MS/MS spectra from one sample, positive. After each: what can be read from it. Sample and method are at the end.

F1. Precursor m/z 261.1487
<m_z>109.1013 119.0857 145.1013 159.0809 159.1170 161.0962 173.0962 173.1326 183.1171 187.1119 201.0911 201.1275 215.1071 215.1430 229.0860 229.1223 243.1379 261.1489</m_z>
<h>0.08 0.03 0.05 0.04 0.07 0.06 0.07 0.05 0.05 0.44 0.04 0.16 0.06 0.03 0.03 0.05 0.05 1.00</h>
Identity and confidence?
Composition C16H21O3+; not identified further. Confidence 1.00. Retention 509 s.
Assigned peaks: 109.1013 C8H13+ | 119.0857 C9H11+ | 145.1013 C11H13+ | 159.0809 C11H11O+ | 159.1170 C12H15+ | 161.0962 C11H13O+ | 173.0962 C12H13O+ (C4H8O2 lost) | 173.1326 C13H17+ (C3H4O3 lost) | 183.1171 C14H15+ (C2H6O3 lost) | 187.1119 C13H15O+ (C3H6O2 lost) | 201.0911 C13H13O2+ (C3H8O lost) | 201.1275 C14H17O+ (C2H4O2 lost) | 215.1071 C14H15O2+ (C2H6O lost) | 215.1430 C15H19O+ (CH2O2 lost) | 229.1223 C15H17O2+ (CH4O lost) | 243.1379 C16H19O2+ (H2O lost) | 261.1489 C16H21O3+ (precursor)

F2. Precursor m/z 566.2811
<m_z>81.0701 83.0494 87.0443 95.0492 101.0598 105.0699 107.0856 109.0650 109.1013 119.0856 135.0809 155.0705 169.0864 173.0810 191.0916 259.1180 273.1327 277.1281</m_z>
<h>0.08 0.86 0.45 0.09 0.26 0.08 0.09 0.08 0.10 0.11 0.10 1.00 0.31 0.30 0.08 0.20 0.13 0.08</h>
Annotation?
C25H44NO13+; most likely C25H40O13 as [M+NH4]+. No structure assigned. Class: Carboxylic acids and derivatives. Confidence 0.95. Retention 510 s.
Assigned peaks: 81.0701 C6H9+ | 83.0494 C5H7O+ | 87.0443 C4H7O2+ | 95.0492 C6H7O+ | 101.0598 C5H9O2+ | 105.0699 C8H9+ | 107.0856 C8H11+ | 109.0650 C7H9O+ | 109.1013 C8H13+ | 119.0856 C9H11+ | 135.0809 C9H11O+ | 155.0705 C8H11O3+ | 169.0864 C9H13O3+ | 173.0810 C8H13O4+ | 191.0916 C8H15O5+ | 259.1180 C12H19O6+ | 273.1327 C13H21O6+ | 277.1281 C12H21O7+

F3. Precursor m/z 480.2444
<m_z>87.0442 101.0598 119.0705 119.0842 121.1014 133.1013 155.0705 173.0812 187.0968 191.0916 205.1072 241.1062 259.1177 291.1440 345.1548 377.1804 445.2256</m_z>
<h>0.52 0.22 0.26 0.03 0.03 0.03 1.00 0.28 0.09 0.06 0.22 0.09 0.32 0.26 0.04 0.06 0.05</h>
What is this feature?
C21H38NO11+; most likely C21H34O11 as [M+NH4]+. No structure assigned. Class: Carboxylic acids and derivatives. Confidence 0.98. Retention 506 s.
Assigned peaks: 87.0442 C4H7O2+ | 101.0598 C5H9O2+ | 119.0705 C5H11O3+ | 155.0705 C8H11O3+ | 173.0812 C8H13O4+ | 187.0968 C9H15O4+ | 191.0916 C8H15O5+ | 205.1072 C9H17O5+ | 241.1062 C12H17O5+ | 259.1177 C12H19O6+ | 291.1440 C13H23O7+ | 345.1548 C16H25O8+ | 377.1804 C17H29O9+
Ranked candidates for C21H34O11 [M+NH4]+: COC(=O)CC(C)OC(=O)CC(C)OC(=O)CC(C)OC(=O)CC(C)OC(=O)CC(C)O (in silico): 0.18 | other: 0.82

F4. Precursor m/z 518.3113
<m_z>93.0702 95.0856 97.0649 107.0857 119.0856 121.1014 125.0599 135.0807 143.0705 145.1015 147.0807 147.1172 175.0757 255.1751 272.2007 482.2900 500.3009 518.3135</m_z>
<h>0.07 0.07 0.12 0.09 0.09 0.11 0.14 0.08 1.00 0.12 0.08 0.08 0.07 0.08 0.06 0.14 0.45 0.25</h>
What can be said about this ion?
Composition C29H44NO7+; not identified further. Confidence 0.99. Retention 502 s.
Assigned peaks: 93.0702 C7H9+ | 95.0856 C7H11+ | 97.0649 C6H9O+ | 107.0857 C8H11+ | 119.0856 C9H11+ | 121.1014 C9H13+ | 125.0599 C7H9O2+ | 135.0807 C9H11O+ | 143.0705 C7H11O3+ | 145.1015 C11H13+ | 147.0807 C10H11O+ | 147.1172 C11H15+ | 175.0757 C11H11O2+ | 255.1751 C18H23O+ | 272.2007 C18H26NO+ | 482.2900 C29H40NO5+ (2 H2O lost) | 500.3009 C29H42NO6+ (H2O lost) | 518.3135 C29H44NO7+ (precursor)
Ranked candidates for C29H43NO7 [M+H]+: CC(=O)CC1CC2(CO2)CC(C=CC(C)=CCC2OC(C)C(NC(=O)C=CC(C)OC(C)=O)CC2C)O1: 0.08 | CC(=O)CC1CC2(CO2)C(O)C(C=CC(C)=CCC2OC(C)C(NC(=O)C=CC(C)C(C)=O)CC2C)O1 (in silico): 0.05 | other: 0.87

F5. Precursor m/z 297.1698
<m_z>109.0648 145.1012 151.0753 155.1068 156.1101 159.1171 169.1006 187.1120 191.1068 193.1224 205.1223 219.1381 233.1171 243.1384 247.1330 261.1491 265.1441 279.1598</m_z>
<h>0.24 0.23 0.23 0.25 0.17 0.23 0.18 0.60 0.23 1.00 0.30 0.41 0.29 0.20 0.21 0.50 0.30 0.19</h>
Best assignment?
C16H25O5+; most likely C16H24O5 as [M+H]+. No structure assigned. Confidence 0.86. Retention 484 s.
Assigned peaks: 109.0648 C7H9O+ | 145.1012 C11H13+ | 151.0753 C9H11O2+ | 155.1068 C9H15O2+ | 159.1171 C12H15+ | 169.1006 C13H13+ | 187.1120 C13H15O+ | 191.1068 C12H15O2+ | 193.1224 C12H17O2+ | 205.1223 C13H17O2+ (C3H8O3 lost) | 219.1381 C14H19O2+ (C2H6O3 lost) | 233.1171 C14H17O3+ (C2H8O2 lost) | 243.1384 C16H19O2+ (3 H2O lost) | 247.1330 C15H19O3+ (CH6O2 lost) | 261.1491 C16H21O3+ (2 H2O lost) | 265.1441 C15H21O4+ (CH4O lost) | 279.1598 C16H23O4+ (H2O lost)

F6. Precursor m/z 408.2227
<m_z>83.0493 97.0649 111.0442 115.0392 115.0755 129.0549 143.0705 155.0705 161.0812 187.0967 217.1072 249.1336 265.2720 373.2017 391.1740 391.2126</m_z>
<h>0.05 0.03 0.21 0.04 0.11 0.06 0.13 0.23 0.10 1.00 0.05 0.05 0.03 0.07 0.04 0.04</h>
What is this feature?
C18H34NO9+; most likely C18H30O9 as [M+NH4]+. No structure assigned. Class: Carboxylic acids and derivatives. Confidence 0.96. Retention 504 s.
Assigned peaks: 83.0493 C5H7O+ | 111.0442 C6H7O2+ | 115.0392 C5H7O3+ | 115.0755 C6H11O2+ | 129.0549 C6H9O3+ | 143.0705 C7H11O3+ | 155.0705 C8H11O3+ | 161.0812 C7H13O4+ | 187.0967 C9H15O4+ | 217.1072 C10H17O5+ | 249.1336 C11H21O6+
Ranked candidates for C18H30O9 [M+NH4]+: COC(=O)CCCCC(=O)OCCOCCOC(=O)CCCCC(=O)OC (in silico): 0.16 | CCCC(C(=O)OC)C(=O)OCCOCCOC(=O)C(CCC)C(=O)OC: 0.05 | COC(=O)C(C(=O)OCCOCCOC(=O)C(C(=O)OC)C(C)C)C(C)C: 0.05 | other: 0.74

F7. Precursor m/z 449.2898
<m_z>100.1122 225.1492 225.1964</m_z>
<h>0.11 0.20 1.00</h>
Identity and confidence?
Unknown. Retention 505 s.

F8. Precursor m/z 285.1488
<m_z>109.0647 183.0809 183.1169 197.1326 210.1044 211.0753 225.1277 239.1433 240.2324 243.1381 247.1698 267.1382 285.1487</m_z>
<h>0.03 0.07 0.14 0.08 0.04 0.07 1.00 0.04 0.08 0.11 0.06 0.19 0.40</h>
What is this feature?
Composition C18H21O3+; not identified further. Confidence 1.00. Retention 509 s.
Assigned peaks: 183.0809 C13H11O+ | 183.1169 C14H15+ | 197.1326 C15H17+ (C3H4O3 lost) | 211.0753 C14H11O2+ (C4H10O lost) | 225.1277 C16H17O+ (C2H4O2 lost) | 239.1433 C17H19O+ (CH2O2 lost) | 243.1381 C16H19O2+ (C2H2O lost) | 267.1382 C18H19O2+ (H2O lost) | 285.1487 C18H21O3+ (precursor)

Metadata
Source given for the study: Ocean Environmental Samples
Instrument: Q Exactive
This injection: method: Q Exactive LC-MS
Project: 220420 PlumesBlooms EnvMetabOrbi
